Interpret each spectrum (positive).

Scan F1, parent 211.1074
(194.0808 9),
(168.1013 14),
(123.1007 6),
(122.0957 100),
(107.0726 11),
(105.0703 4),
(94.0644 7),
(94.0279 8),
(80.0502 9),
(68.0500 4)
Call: Assigned ions: 168.1013 C9H14NO2+, 122.0957 C8H12N+, 80.0502 C5H6N+. Ion C10H15N2O3+, likely [M+H]+ of C10H14N2O3; structure open. Likely class: Carboxylic acids and derivatives. RT 171 s.

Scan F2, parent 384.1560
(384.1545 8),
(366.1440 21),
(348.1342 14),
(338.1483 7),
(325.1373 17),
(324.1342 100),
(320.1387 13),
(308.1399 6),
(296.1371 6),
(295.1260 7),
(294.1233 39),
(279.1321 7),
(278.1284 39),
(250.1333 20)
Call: Assigned ions: 324.1342 C18H18N3O3+, 294.1233 C17H16N3O2+. Tentative composition C20H22N3O5+. RT 178 s.

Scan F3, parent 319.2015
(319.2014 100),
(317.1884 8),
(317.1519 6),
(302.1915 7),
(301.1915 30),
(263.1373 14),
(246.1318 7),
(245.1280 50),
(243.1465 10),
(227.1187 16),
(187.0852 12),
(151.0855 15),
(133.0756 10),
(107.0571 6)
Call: Ion C18H27N2O3+, likely [M+H]+ of C18H26N2O3; structure open. RT 179 s.

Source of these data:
Organism or sample type: Solanum tuberosum
Mass spectrometer: maXis
Preparation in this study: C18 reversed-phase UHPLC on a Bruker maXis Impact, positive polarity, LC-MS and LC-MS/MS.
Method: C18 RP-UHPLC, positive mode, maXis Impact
Data set: Food potato 2018
Keywords: Food, potato
